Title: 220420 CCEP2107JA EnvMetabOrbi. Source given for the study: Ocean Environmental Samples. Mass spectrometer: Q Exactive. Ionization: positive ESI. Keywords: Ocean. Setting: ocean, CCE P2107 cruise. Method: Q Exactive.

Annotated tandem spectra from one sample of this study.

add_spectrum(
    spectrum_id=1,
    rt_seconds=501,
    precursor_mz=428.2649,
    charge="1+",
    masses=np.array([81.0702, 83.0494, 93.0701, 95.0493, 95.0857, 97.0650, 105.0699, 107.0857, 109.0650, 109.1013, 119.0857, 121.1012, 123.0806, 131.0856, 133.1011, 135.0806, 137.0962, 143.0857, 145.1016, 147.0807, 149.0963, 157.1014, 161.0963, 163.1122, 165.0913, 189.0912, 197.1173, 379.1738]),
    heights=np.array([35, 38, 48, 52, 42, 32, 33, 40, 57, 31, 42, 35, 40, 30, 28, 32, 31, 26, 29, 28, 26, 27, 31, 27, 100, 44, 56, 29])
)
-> Likely formula C22H34O7 ([M+NH4]+, ion C22H38NO7+).
Fragment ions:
197.1173 = C11H17O3+
189.0912 = C12H13O2+
165.0913 = C10H13O2+
163.1122 = C11H15O+
161.0963 = C11H13O+
157.1014 = C12H13+
149.0963 = C10H13O+
147.0807 = C10H11O+
143.0857 = C11H11+
137.0962 = C9H13O+
123.0806 = C8H11O+
119.0857 = C9H11+
109.1013 = C8H13+
109.0650 = C7H9O+
107.0857 = C8H11+
105.0699 = C8H9+
97.0650 = C6H9O+
95.0857 = C7H11+
95.0493 = C6H7O+
93.0701 = C7H9+
83.0494 = C5H7O+
81.0702 = C6H9+

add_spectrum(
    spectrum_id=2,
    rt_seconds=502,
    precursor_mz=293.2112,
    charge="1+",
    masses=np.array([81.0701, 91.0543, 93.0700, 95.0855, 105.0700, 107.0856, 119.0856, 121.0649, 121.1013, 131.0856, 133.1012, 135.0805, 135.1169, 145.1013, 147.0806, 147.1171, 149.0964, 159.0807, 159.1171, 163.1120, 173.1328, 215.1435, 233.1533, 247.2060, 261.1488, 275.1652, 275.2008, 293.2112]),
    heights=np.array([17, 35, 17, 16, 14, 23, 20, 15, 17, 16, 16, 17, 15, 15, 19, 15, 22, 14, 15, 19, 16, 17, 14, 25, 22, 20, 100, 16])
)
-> Composition C18H29O3+; not identified further.
Fragment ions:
293.2112 = precursor
275.2008 = C18H27O2+ loss of H2O
247.2060 = C17H27O+ loss of CH2O2
233.1533 = C15H21O2+ loss of C3H8O
215.1435 = C15H19O+ loss of C3H10O2
173.1328 = C13H17+
163.1120 = C11H15O+
159.1171 = C12H15+
159.0807 = C11H11O+
149.0964 = C10H13O+
147.1171 = C11H15+
147.0806 = C10H11O+
135.1169 = C10H15+
121.0649 = C8H9O+
119.0856 = C9H11+
107.0856 = C8H11+
105.0700 = C8H9+
95.0855 = C7H11+
93.0700 = C7H9+
91.0543 = C7H7+
81.0701 = C6H9+

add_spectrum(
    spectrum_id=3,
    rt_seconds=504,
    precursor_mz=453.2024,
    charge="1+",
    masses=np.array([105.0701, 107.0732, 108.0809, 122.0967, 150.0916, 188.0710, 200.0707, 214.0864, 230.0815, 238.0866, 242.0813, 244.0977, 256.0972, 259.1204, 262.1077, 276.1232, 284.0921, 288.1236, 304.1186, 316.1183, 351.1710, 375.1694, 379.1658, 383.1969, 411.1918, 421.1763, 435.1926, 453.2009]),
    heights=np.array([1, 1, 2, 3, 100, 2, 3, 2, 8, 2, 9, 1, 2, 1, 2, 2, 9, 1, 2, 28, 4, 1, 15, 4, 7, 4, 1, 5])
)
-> Likely formula C25H28N2O6 ([M+H]+, ion C25H29N2O6+).
Fragment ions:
453.2009 = precursor
411.1918 = C23H27N2O5+ loss of C2H2O
379.1658 = C22H23N2O4+ loss of C3H6O2
351.1710 = C21H23N2O3+
316.1183 = C17H18NO5+
284.0921 = C16H14NO4+
242.0813 = C14H12NO3+
230.0815 = C13H12NO3+
150.0916 = C9H12NO+

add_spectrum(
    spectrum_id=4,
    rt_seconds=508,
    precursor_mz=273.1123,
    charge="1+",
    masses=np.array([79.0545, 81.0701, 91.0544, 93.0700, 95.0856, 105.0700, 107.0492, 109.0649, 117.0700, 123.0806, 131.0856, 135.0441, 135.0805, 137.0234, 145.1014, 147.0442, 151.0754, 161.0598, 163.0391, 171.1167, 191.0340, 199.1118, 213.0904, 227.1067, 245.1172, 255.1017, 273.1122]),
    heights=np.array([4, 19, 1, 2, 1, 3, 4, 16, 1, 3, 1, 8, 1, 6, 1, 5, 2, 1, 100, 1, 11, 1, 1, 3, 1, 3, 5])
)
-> Composition C16H17O4+; not identified further.
Fragment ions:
273.1122 = precursor
191.0340 = C10H7O4+ loss of C6H10
163.0391 = C9H7O3+
147.0442 = C9H7O2+
137.0234 = C7H5O3+
135.0441 = C8H7O2+
109.0649 = C7H9O+
107.0492 = C7H7O+
81.0701 = C6H9+

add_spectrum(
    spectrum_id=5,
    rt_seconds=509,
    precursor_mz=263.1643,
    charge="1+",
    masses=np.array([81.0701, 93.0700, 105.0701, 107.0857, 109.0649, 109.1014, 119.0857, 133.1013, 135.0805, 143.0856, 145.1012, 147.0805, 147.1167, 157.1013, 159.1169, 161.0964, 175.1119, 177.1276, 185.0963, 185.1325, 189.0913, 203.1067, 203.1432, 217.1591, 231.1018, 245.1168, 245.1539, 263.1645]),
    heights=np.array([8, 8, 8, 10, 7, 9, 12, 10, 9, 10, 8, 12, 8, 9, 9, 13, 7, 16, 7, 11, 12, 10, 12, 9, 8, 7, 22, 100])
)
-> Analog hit: parthenolide | C=C1C(=O)OC2C1CCC(C)=CCCC1(C)OC21 | [M+H]+ | delta +14.0157 | +CH2. Ion C16H23O3+, neutral C16H22O3. Treat the relationship as a lead only.
Fragment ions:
263.1645 = precursor
245.1539 = C16H21O2+ loss of H2O
217.1591 = C15H21O+ loss of CH2O2
203.1432 = C14H19O+ loss of C2H4O2
203.1067 = C13H15O2+ loss of C3H8O
189.0913 = C12H13O2+ loss of C4H10O
185.1325 = C14H17+ loss of C2H6O3
185.0963 = C13H13O+ loss of C3H10O2
175.1119 = C12H15O+ loss of C4H8O2
161.0964 = C11H13O+
159.1169 = C12H15+
157.1013 = C12H13+
147.1167 = C11H15+
147.0805 = C10H11O+
143.0856 = C11H11+
119.0857 = C9H11+
109.1014 = C8H13+
109.0649 = C7H9O+
107.0857 = C8H11+
105.0701 = C8H9+
93.0700 = C7H9+
81.0701 = C6H9+

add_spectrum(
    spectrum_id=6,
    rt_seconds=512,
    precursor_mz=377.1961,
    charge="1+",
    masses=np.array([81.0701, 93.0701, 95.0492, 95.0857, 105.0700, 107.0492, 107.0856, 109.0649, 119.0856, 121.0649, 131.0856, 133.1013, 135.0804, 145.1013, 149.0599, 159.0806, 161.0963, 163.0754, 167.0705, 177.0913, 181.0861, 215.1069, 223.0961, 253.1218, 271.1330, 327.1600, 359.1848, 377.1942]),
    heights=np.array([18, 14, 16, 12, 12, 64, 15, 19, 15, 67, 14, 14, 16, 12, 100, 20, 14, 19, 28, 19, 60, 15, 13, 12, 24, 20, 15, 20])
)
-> Composition C21H29O6+; not identified further.
Fragment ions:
377.1942 = precursor
359.1848 = C21H27O5+ loss of H2O
327.1600 = C20H23O4+ loss of CH6O2
271.1330 = C17H19O3+
223.0961 = C12H15O4+
215.1069 = C14H15O2+
181.0861 = C10H13O3+
177.0913 = C11H13O2+
167.0705 = C9H11O3+
163.0754 = C10H11O2+
161.0963 = C11H13O+
159.0806 = C11H11O+
149.0599 = C9H9O2+
121.0649 = C8H9O+
119.0856 = C9H11+
109.0649 = C7H9O+
107.0856 = C8H11+
107.0492 = C7H7O+
105.0700 = C8H9+
95.0857 = C7H11+
95.0492 = C6H7O+
93.0701 = C7H9+
81.0701 = C6H9+

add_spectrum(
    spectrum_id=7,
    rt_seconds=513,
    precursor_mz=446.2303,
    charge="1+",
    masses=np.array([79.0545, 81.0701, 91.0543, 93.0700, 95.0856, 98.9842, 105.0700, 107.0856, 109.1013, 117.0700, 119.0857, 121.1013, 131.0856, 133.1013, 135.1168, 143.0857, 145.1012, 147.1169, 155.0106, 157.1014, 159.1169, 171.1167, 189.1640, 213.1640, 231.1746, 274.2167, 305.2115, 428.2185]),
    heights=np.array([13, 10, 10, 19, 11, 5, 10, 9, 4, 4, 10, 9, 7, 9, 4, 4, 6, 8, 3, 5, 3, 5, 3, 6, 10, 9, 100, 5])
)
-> lysophosphatidylethanolamine; LPE 16:4; C21H36NO7P; [M+H]+.
Fragment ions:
305.2115 = C19H29O3+
274.2167 = C18H28NO+
231.1746 = C16H23O+
213.1640 = C16H21+
171.1167 = C13H15+
157.1014 = C12H13+
147.1169 = C11H15+
143.0857 = C11H11+
119.0857 = C9H11+
117.0700 = C9H9+
109.1013 = C8H13+
107.0856 = C8H11+
105.0700 = C8H9+
98.9842 = H4O4P+
95.0856 = C7H11+
93.0700 = C7H9+
91.0543 = C7H7+
81.0701 = C6H9+
79.0545 = C6H7+

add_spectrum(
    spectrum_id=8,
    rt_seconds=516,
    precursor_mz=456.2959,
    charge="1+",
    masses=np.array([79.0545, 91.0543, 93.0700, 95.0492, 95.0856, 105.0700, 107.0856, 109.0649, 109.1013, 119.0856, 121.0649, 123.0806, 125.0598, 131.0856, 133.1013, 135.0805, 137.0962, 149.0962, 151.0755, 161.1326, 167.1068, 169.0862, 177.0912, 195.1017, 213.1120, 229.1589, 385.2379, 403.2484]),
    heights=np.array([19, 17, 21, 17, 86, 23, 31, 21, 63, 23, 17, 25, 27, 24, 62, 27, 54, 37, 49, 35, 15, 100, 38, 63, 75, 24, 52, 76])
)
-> Likely formula C24H38O7 ([M+NH4]+, ion C24H42NO7+).
Fragment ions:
403.2484 = C24H35O5+ loss of 2 H2O + NH3
385.2379 = C24H33O4+ loss of H9NO3
229.1589 = C16H21O+
213.1120 = C11H17O4+
195.1017 = C11H15O3+
177.0912 = C11H13O2+
169.0862 = C9H13O3+
167.1068 = C10H15O2+
161.1326 = C12H17+
151.0755 = C9H11O2+
149.0962 = C10H13O+
137.0962 = C9H13O+
125.0598 = C7H9O2+
123.0806 = C8H11O+
121.0649 = C8H9O+
119.0856 = C9H11+
109.1013 = C8H13+
109.0649 = C7H9O+
107.0856 = C8H11+
105.0700 = C8H9+
95.0856 = C7H11+
95.0492 = C6H7O+
93.0700 = C7H9+
91.0543 = C7H7+
79.0545 = C6H7+

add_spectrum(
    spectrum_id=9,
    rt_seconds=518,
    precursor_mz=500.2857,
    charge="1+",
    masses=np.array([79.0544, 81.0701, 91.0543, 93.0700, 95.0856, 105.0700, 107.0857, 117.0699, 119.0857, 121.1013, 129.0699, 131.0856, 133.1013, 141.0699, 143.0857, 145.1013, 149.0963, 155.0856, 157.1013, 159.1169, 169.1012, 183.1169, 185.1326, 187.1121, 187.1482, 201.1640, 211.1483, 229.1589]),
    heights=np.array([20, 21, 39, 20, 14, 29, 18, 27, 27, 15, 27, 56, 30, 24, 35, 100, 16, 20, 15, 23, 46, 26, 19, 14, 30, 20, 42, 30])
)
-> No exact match. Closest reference: a known compound, C=CC1(C)CC(OC(=O)C(=CCOC(C)=O)CO)C(C(=C)C(=O)OC)C(O)C1C(=C)CO ([M+NH4]+ 470.2385), shifted by +30.0470 (+C2H6). So [M+NH4]+ of C25H38O9. Treat the relationship as a lead only.
Fragment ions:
229.1589 = C16H21O+
211.1483 = C16H19+
201.1640 = C15H21+
187.1482 = C14H19+
185.1326 = C14H17+
183.1169 = C14H15+
159.1169 = C12H15+
157.1013 = C12H13+
155.0856 = C12H11+
143.0857 = C11H11+
141.0699 = C11H9+
129.0699 = C10H9+
119.0857 = C9H11+
117.0699 = C9H9+
107.0857 = C8H11+
105.0700 = C8H9+
93.0700 = C7H9+
91.0543 = C7H7+
81.0701 = C6H9+
79.0544 = C6H7+

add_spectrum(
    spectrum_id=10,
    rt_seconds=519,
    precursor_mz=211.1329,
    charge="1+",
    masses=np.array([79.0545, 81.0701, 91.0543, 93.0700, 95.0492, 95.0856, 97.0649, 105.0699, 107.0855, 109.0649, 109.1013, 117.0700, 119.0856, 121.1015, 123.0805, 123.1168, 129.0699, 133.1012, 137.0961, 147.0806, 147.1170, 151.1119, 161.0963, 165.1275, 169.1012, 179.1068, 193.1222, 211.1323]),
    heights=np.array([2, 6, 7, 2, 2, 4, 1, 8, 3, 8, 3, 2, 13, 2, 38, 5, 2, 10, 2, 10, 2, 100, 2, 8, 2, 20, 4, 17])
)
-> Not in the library, but it fragments like Methyl jasmonate (CCC=CCC1C(=O)CCC1CC(=O)OC) offset by -14.0157 = -CH2. Ion C12H19O3+, neutral C12H18O3. The scaffold is a hypothesis.
Fragment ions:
211.1323 = precursor
193.1222 = C12H17O2+ loss of H2O
179.1068 = C11H15O2+ loss of CH4O
165.1275 = C11H17O+ loss of CH2O2
161.0963 = C11H13O+ loss of CH6O2
151.1119 = C10H15O+ loss of C2H4O2
147.1170 = C11H15+ loss of CH2O2 + H2O
137.0961 = C9H13O+ loss of C3H6O2
123.1168 = C9H15+ loss of C3H4O3
123.0805 = C8H11O+ loss of C4H8O2
119.0856 = C9H11+ loss of C3H8O3
117.0700 = C9H9+ loss of C3H10O3
109.1013 = C8H13+
109.0649 = C7H9O+
107.0855 = C8H11+
105.0699 = C8H9+
97.0649 = C6H9O+
95.0856 = C7H11+
95.0492 = C6H7O+
93.0700 = C7H9+
91.0543 = C7H7+
81.0701 = C6H9+
79.0545 = C6H7+

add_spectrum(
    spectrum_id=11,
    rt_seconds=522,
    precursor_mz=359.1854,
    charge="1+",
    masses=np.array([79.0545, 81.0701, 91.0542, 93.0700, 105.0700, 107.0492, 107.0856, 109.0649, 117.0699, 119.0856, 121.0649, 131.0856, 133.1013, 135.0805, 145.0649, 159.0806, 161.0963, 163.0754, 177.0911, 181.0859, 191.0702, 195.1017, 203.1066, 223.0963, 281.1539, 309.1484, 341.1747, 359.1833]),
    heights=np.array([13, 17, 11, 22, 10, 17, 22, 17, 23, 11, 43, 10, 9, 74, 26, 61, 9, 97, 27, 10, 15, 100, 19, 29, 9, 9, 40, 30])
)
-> Composition C21H27O5+; not identified further.
Fragment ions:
359.1833 = precursor
341.1747 = C21H25O4+ loss of H2O
309.1484 = C20H21O3+ loss of CH6O2
281.1539 = C19H21O2+ loss of C2H6O3
223.0963 = C12H15O4+
203.1066 = C13H15O2+
195.1017 = C11H15O3+
191.0702 = C11H11O3+
181.0859 = C10H13O3+
177.0911 = C11H13O2+
163.0754 = C10H11O2+
161.0963 = C11H13O+
159.0806 = C11H11O+
145.0649 = C10H9O+
121.0649 = C8H9O+
119.0856 = C9H11+
117.0699 = C9H9+
109.0649 = C7H9O+
107.0856 = C8H11+
107.0492 = C7H7O+
105.0700 = C8H9+
93.0700 = C7H9+
91.0542 = C7H7+
81.0701 = C6H9+
79.0545 = C6H7+

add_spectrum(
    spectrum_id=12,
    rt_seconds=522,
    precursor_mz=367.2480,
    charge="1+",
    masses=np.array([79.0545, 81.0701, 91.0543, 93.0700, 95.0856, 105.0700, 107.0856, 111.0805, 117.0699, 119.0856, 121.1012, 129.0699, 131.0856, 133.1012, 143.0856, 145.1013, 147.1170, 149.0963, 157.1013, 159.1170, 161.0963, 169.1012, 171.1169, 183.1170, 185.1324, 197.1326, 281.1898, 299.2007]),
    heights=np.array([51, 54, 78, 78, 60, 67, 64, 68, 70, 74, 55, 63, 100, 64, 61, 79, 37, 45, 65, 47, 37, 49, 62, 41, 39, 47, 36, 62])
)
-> Likely formula C21H34O5 ([M+H]+, ion C21H35O5+).
Fragment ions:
299.2007 = C20H27O2+ loss of CH8O3
281.1898 = C20H25O+ loss of CH10O4
197.1326 = C15H17+
185.1324 = C14H17+
183.1170 = C14H15+
171.1169 = C13H15+
169.1012 = C13H13+
161.0963 = C11H13O+
159.1170 = C12H15+
157.1013 = C12H13+
149.0963 = C10H13O+
147.1170 = C11H15+
143.0856 = C11H11+
129.0699 = C10H9+
119.0856 = C9H11+
117.0699 = C9H9+
111.0805 = C7H11O+
107.0856 = C8H11+
105.0700 = C8H9+
95.0856 = C7H11+
93.0700 = C7H9+
91.0543 = C7H7+
81.0701 = C6H9+
79.0545 = C6H7+

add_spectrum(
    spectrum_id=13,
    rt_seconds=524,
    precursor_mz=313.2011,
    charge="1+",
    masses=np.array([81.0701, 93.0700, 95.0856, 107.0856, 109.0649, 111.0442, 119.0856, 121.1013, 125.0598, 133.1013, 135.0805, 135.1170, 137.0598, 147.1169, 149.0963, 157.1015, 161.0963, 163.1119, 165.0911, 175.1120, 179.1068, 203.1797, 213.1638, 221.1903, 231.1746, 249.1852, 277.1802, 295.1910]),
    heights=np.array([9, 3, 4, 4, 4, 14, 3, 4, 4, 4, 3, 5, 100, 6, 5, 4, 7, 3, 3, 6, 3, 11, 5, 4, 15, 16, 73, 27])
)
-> Composition C17H29O5+; not identified further.
Fragment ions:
295.1910 = C17H27O4+ loss of H2O
277.1802 = C17H25O3+ loss of 2 H2O
249.1852 = C16H25O2+ loss of CH2O2 + H2O
231.1746 = C16H23O+ loss of CH6O4
213.1638 = C16H21+
203.1797 = C15H23+
161.0963 = C11H13O+
149.0963 = C10H13O+
147.1169 = C11H15+
137.0598 = C8H9O2+
135.1170 = C10H15+
111.0442 = C6H7O2+
95.0856 = C7H11+
81.0701 = C6H9+

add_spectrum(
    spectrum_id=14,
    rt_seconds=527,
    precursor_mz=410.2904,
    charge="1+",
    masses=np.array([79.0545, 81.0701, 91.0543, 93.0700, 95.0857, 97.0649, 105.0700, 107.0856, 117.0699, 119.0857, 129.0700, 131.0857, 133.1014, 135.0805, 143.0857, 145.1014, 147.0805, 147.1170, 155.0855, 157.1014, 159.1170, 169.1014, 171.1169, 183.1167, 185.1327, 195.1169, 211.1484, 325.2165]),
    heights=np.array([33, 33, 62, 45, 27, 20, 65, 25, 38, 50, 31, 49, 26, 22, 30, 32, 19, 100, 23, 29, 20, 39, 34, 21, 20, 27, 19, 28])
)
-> Composition C23H40NO5+; not identified further.
Fragment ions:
325.2165 = C22H29O2+ loss of CH11NO3
211.1484 = C16H19+
195.1169 = C15H15+
185.1327 = C14H17+
183.1167 = C14H15+
171.1169 = C13H15+
169.1014 = C13H13+
159.1170 = C12H15+
157.1014 = C12H13+
155.0855 = C12H11+
147.1170 = C11H15+
147.0805 = C10H11O+
143.0857 = C11H11+
129.0700 = C10H9+
119.0857 = C9H11+
117.0699 = C9H9+
107.0856 = C8H11+
105.0700 = C8H9+
97.0649 = C6H9O+
95.0857 = C7H11+
93.0700 = C7H9+
91.0543 = C7H7+
81.0701 = C6H9+
79.0545 = C6H7+

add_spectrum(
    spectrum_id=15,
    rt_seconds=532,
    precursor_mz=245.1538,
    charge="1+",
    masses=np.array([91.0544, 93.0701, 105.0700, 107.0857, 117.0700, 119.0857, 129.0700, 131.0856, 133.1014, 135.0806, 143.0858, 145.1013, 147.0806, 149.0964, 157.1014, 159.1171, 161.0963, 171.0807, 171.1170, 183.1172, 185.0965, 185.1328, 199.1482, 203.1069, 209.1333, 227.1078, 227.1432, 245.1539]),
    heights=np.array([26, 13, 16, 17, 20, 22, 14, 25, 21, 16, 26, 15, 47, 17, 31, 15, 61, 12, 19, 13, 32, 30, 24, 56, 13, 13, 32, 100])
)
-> Composition C16H21O2+; not identified further.
Fragment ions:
245.1539 = precursor
227.1432 = C16H19O+ loss of H2O
209.1333 = C16H17+ loss of 2 H2O
203.1069 = C13H15O2+ loss of C3H6
199.1482 = C15H19+ loss of CH2O2
185.1328 = C14H17+ loss of C2H4O2
185.0965 = C13H13O+ loss of C3H8O
183.1172 = C14H15+ loss of C2H6O2
171.1170 = C13H15+ loss of C3H6O2
171.0807 = C12H11O+ loss of C4H10O
161.0963 = C11H13O+ loss of C5H8O
159.1171 = C12H15+ loss of C4H6O2
157.1014 = C12H13+ loss of C4H8O2
149.0964 = C10H13O+ loss of C6H8O
147.0806 = C10H11O+ loss of C6H10O
143.0858 = C11H11+
129.0700 = C10H9+
119.0857 = C9H11+
117.0700 = C9H9+
107.0857 = C8H11+
105.0700 = C8H9+
93.0701 = C7H9+
91.0544 = C7H7+

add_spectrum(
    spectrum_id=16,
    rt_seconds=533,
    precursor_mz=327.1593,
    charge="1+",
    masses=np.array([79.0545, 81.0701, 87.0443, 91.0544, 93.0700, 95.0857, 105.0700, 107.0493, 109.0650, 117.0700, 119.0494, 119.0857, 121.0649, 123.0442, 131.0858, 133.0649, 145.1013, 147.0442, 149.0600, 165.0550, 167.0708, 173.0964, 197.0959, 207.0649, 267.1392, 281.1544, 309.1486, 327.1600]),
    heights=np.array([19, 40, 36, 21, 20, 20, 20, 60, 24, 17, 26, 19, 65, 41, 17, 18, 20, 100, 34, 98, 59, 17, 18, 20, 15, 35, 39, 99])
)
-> Composition C20H23O4+; not identified further.
Fragment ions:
327.1600 = precursor
309.1486 = C20H21O3+ loss of H2O
281.1544 = C19H21O2+ loss of CH2O2
267.1392 = C18H19O2+ loss of C2H4O2
207.0649 = C11H11O4+
197.0959 = C14H13O+
173.0964 = C12H13O+
167.0708 = C9H11O3+
165.0550 = C9H9O3+
149.0600 = C9H9O2+
147.0442 = C9H7O2+
133.0649 = C9H9O+
123.0442 = C7H7O2+
121.0649 = C8H9O+
119.0857 = C9H11+
119.0494 = C8H7O+
117.0700 = C9H9+
109.0650 = C7H9O+
107.0493 = C7H7O+
105.0700 = C8H9+
95.0857 = C7H11+
93.0700 = C7H9+
91.0544 = C7H7+
87.0443 = C4H7O2+
81.0701 = C6H9+
79.0545 = C6H7+

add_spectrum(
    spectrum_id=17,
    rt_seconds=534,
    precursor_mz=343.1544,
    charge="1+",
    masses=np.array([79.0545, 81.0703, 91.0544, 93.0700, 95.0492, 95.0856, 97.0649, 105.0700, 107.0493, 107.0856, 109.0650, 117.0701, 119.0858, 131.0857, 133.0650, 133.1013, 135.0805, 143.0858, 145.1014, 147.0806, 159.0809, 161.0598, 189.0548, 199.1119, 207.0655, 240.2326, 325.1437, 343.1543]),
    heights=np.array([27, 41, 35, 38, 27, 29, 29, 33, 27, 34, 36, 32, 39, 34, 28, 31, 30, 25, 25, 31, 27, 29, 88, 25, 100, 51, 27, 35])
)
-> Composition C20H23O5+; not identified further.
Fragment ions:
343.1543 = precursor
325.1437 = C20H21O4+ loss of H2O
207.0655 = C11H11O4+
199.1119 = C14H15O+
189.0548 = C11H9O3+
161.0598 = C10H9O2+
159.0809 = C11H11O+
147.0806 = C10H11O+
143.0858 = C11H11+
133.0650 = C9H9O+
119.0858 = C9H11+
117.0701 = C9H9+
109.0650 = C7H9O+
107.0856 = C8H11+
107.0493 = C7H7O+
105.0700 = C8H9+
97.0649 = C6H9O+
95.0856 = C7H11+
95.0492 = C6H7O+
93.0700 = C7H9+
91.0544 = C7H7+
81.0703 = C6H9+
79.0545 = C6H7+

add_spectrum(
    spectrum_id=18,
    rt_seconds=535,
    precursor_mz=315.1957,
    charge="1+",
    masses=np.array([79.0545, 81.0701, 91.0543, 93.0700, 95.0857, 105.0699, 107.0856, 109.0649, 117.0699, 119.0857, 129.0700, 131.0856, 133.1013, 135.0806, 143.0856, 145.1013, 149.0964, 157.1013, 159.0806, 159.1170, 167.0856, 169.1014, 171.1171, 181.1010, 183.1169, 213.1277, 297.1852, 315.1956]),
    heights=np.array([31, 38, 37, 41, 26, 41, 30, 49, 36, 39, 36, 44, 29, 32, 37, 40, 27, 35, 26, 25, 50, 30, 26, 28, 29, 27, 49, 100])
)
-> Composition C20H27O3+; not identified further.
Fragment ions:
315.1956 = precursor
297.1852 = C20H25O2+ loss of H2O
213.1277 = C15H17O+
183.1169 = C14H15+
181.1010 = C14H13+
171.1171 = C13H15+
169.1014 = C13H13+
167.0856 = C13H11+
159.1170 = C12H15+
159.0806 = C11H11O+
157.1013 = C12H13+
149.0964 = C10H13O+
143.0856 = C11H11+
129.0700 = C10H9+
119.0857 = C9H11+
117.0699 = C9H9+
109.0649 = C7H9O+
107.0856 = C8H11+
105.0699 = C8H9+
95.0857 = C7H11+
93.0700 = C7H9+
91.0543 = C7H7+
81.0701 = C6H9+
79.0545 = C6H7+

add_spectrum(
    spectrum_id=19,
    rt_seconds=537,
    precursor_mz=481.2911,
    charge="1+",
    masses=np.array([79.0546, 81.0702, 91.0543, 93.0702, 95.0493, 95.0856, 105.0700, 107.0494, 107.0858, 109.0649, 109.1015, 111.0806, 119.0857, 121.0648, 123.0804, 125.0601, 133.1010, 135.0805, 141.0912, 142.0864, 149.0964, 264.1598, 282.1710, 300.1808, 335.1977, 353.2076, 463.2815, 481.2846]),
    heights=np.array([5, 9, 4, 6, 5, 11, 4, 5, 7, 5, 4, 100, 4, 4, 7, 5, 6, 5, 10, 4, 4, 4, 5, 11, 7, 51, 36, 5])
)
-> Ion formula probably C25H41N2O7+.
Fragment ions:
463.2815 = C25H39N2O6+ loss of H2O
353.2076 = C18H29N2O5+
335.1977 = C18H27N2O4+
300.1808 = C15H26NO5+
282.1710 = C15H24NO4+
264.1598 = C15H22NO3+
149.0964 = C10H13O+
142.0864 = C7H12NO2+
141.0912 = C8H13O2+
125.0601 = C7H9O2+
123.0804 = C8H11O+
121.0648 = C8H9O+
119.0857 = C9H11+
111.0806 = C7H11O+
109.1015 = C8H13+
109.0649 = C7H9O+
107.0858 = C8H11+
107.0494 = C7H7O+
105.0700 = C8H9+
95.0856 = C7H11+
95.0493 = C6H7O+
93.0702 = C7H9+
91.0543 = C7H7+
81.0702 = C6H9+
79.0546 = C6H7+

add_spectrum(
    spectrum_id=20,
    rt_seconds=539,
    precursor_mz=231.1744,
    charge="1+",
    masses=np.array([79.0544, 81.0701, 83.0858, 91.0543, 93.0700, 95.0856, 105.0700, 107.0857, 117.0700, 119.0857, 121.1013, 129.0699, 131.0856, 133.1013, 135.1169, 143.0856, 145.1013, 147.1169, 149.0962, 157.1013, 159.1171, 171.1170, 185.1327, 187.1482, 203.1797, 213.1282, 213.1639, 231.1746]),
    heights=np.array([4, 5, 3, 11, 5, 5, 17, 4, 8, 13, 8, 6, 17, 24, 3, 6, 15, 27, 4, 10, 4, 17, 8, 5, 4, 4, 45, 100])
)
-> Composition C16H23O+; not identified further.
Fragment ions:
231.1746 = precursor
213.1639 = C16H21+ loss of H2O
203.1797 = C15H23+ loss of CO
187.1482 = C14H19+ loss of C2H4O
185.1327 = C14H17+ loss of C2H6O
171.1170 = C13H15+ loss of C3H8O
159.1171 = C12H15+ loss of C4H8O
157.1013 = C12H13+ loss of C4H10O
149.0962 = C10H13O+ loss of C6H10
147.1169 = C11H15+ loss of C5H8O
143.0856 = C11H11+ loss of C5H12O
135.1169 = C10H15+ loss of C6H8O
129.0699 = C10H9+
119.0857 = C9H11+
117.0700 = C9H9+
107.0857 = C8H11+
105.0700 = C8H9+
95.0856 = C7H11+
93.0700 = C7H9+
91.0543 = C7H7+
83.0858 = C6H11+
81.0701 = C6H9+
79.0544 = C6H7+

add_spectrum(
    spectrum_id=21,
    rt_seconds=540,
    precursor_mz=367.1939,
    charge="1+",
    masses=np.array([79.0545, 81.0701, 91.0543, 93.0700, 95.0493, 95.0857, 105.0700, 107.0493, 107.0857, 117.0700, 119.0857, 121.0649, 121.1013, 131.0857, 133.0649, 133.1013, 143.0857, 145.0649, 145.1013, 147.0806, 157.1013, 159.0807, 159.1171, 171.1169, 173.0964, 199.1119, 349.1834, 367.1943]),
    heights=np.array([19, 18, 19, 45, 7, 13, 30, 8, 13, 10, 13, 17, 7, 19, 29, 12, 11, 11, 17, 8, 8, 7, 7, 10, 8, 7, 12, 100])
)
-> Ion C20H31O4S+; neutral C20H30O4S, RDBE 6; structure open.
Fragment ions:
367.1943 = precursor
349.1834 = C20H29O3S+ loss of H2O
199.1119 = C14H15O+
173.0964 = C12H13O+
171.1169 = C13H15+
159.1171 = C12H15+
159.0807 = C11H11O+
157.1013 = C12H13+
147.0806 = C10H11O+
145.0649 = C10H9O+
143.0857 = C11H11+
133.0649 = C9H9O+
121.0649 = C8H9O+
119.0857 = C9H11+
117.0700 = C9H9+
107.0857 = C8H11+
107.0493 = C7H7O+
105.0700 = C8H9+
95.0857 = C7H11+
95.0493 = C6H7O+
93.0700 = C7H9+
91.0543 = C7H7+
81.0701 = C6H9+
79.0545 = C6H7+

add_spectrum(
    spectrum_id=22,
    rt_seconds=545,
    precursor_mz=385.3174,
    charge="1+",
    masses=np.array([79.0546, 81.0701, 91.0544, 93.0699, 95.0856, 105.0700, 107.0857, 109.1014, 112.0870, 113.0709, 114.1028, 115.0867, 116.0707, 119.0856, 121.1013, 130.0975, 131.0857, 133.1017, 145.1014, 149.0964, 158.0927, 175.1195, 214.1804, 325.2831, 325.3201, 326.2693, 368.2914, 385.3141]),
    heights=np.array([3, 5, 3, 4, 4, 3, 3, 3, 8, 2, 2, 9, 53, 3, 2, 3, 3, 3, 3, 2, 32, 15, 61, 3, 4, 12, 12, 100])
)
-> Not annotated.
